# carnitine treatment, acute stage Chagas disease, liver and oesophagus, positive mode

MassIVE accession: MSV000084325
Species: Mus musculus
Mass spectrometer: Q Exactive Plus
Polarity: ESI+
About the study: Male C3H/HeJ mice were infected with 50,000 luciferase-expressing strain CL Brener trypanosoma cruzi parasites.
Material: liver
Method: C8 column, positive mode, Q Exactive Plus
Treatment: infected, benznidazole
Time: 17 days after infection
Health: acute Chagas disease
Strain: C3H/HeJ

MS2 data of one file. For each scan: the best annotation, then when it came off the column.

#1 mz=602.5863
#1 262.2522  100 [C18H32N+]
#2 264.2678  69 [C18H34N+]
#3 82.0655  39 [C5H8N+]
#4 67.0548  27 [C5H7+]
#5 81.0703  25 [C6H9+]
#6 95.0857  22 [C7H11+]
#7 263.2565  20
#8 79.0547  14 [C6H7+]
#9 55.0549  14 [C4H7+]
#10 69.0704  13 [C5H9+]
#11 93.0701  12 [C7H9+]
#12 602.5937  12 [C40H76NO2+ (precursor)]
#13 57.0705  12 [C4H9+]
#14 280.2626  10 [C18H34NO+]
ID: The ion is C40H76NO2+. Likely class: Fatty Acyls. Estimated probability 1.00. RT = 5.0 min

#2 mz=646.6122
#1 262.2522  100 [C18H32N+]
#2 264.2678  83 [C18H34N+]
#3 82.0655  31 [C5H8N+]
#4 263.2555  16
#5 628.6016  15 [C42H78NO2+]
#6 265.2712  13
#7 81.0703  11 [C6H9+]
#8 67.0548  10 [C5H7+]
#9 280.2627  9 [C18H34NO+]
#10 95.0858  8 [C7H11+]
#11 96.0811  8 [C6H10N+]
#12 79.0547  8 [C6H7+]
#13 56.0501  7 [C3H6N+]
#14 55.0549  7 [C4H7+]
ID: Level 3: Cer 42:3;O2 | C42H79NO3 | [M+H]+. RT = 5.0 min

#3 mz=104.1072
#1 104.1072  100 [C5H14NO+ (precursor)]
#2 60.0814  25 [C3H10N+ protonated trimethylamine]
#3 58.0658  10 [C3H8N+ dimethyliminium]
#4 60.0451  5 [C2H6NO+]
#5 64.0188  4
#6 87.0444  2
#7 85.0290  2
#8 56.0501  1 [C3H6N+]
#9 102.0914  1
#10 79.0547  1
#11 86.0605  1
#12 102.0552  1
ID: [M]+ of C5H14NO: Choline, C[N+](C)(C)CCO. Likely class: Organonitrogen compounds. Estimated probability 0.92. RT = 4.3 min.
Chance of each structure for C5H14NO [M]+: Choline, C[N+](C)(C)CCO 92% | other 8%

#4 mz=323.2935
#1 81.0703  100 [C6H9+]
#2 95.0858  81 [C7H11+]
#3 69.0704  69 [C5H9+]
#4 67.0548  64 [C5H7+]
#5 55.0549  53 [C4H7+]
#6 83.0859  53 [C6H11+]
#7 291.2678  44 [C20H35O+]
#8 109.1013  41 [C8H13+]
#9 97.1014  41 [C7H13+]
#10 273.2570  37 [C20H33+]
#11 93.0702  33 [C7H9+]
#12 57.0706  25 [C4H9+]
#13 79.0547  24 [C6H7+]
#14 133.1012  24 [C10H13+]
ID: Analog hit: FA 18:1;O methyl ester | [M+H-H2O]+ | delta +28.0313 | +C2H4. That gives C21H39O2+. Likely change: C2H4 more (chain two carbons longer, or two methyls). RT = 3.7 min

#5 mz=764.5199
#1 623.5019  100
#2 624.5056  44
#3 91.0546  42 [C7H7+]
#4 67.0548  32 [C5H7+]
#5 57.0706  32 [C4H9+]
#6 79.0547  31 [C6H7+]
#7 81.0703  26 [C6H9+]
#8 95.0858  26 [C7H11+]
#9 71.0860  23 [C5H11+]
#10 93.0702  21 [C7H9+]
#11 105.0701  20 [C8H9+]
#12 117.0700  15 [C9H9+]
#13 131.0855  14 [C10H11+]
#14 55.0550  11 [C4H7+]
ID: Level 3: PE 38:6 | C43H74NO8P | [M+H]+. Sum composition; the individual chains are not resolved. RT = 3.8 min

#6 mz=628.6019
#1 262.2523  100 [C18H32N+]
#2 264.2679  85 [C18H34N+]
#3 82.0656  35 [C5H8N+]
#4 67.0548  31 [C5H7+]
#5 341.3035  28
#6 81.0703  28 [C6H9+]
#7 91.0545  26 [C7H7+]
#8 95.0858  25 [C7H11+]
#9 57.0705  24 [C4H9+]
#10 79.0547  22 [C6H7+]
#11 263.2552  17
#12 93.0702  15 [C7H9+]
#13 71.0861  15 [C5H11+]
#14 265.2717  15
ID: The ion is C42H78NO2+. Estimated probability 0.99. RT = 5.0 min

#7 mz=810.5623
#1 184.0732  100 [C5H15NO4P+]
#2 86.0968  33 [C5H12N+]
#3 124.9998  22 [C2H6O4P+]
#4 387.2885  12 [C25H39O3+]
#5 669.5446  12
#6 91.0546  12 [C7H7+]
#7 67.0548  11 [C5H7+]
#8 81.0703  11 [C6H9+]
#9 95.0859  9 [C7H11+]
#10 185.0767  8
#11 79.0547  8 [C6H7+]
#12 93.0702  7 [C7H9+]
#13 105.0701  7 [C8H9+]
#14 331.2622  7 [C22H35O2+]
ID: The ion is C45H81NO9P+. Another ion of the same compound would help confirm this. Estimated probability 0.96. RT = 3.6 min

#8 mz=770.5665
#1 184.0731  100 [C5H15NO4P+]
#2 86.0968  30 [C5H12N+]
#3 124.9998  21 [C2H6O4P+]
#4 185.0766  7
#5 60.0814  6 [C3H10N+]
#6 71.0734  4
ID: The ion is C43H81NO8P+. Likely class: Glycerophospholipids. Estimated probability 1.00. RT = 3.8 min

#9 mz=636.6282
#1 264.2679  100 [C18H34N+]
#2 250.2523  30 [C17H32N+]
#3 82.0655  28 [C5H8N+]
#4 265.2712  19
#5 184.0733  14
#6 282.2782  11 [C18H36NO+]
#7 618.6179  11 [C41H80NO2+]
#8 67.0548  10 [C5H7+]
#9 252.2676  7
#10 251.2550  6
#11 56.0502  6 [C3H6N+]
#12 55.0549  6 [C4H7+]
#13 81.0703  6 [C6H9+]
#14 79.0547  6 [C6H7+]
ID: Lipid: Cer 41:1;O2 (C41H81NO3, [M+H]+). RT = 5.6 min

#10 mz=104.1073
#1 104.1072  100 [C5H14NO+ (precursor)]
#2 60.0814  26 [C3H10N+]
#3 58.0658  11 [C3H8N+]
#4 60.0450  6 [C2H6NO+]
#5 64.0188  5
#6 102.0916  3
#7 85.0289  2
#8 56.0502  2 [C3H6N+]
#9 87.0444  2
#10 59.0610  2
#11 86.0606  2
#12 55.0185  1
#13 102.1280  1
#14 79.0547  1
ID: The ion is C5H14NO+. Likely class: Organonitrogen compounds. May be an in-source fragment. Estimated probability 1.00. RT = 5.0 min
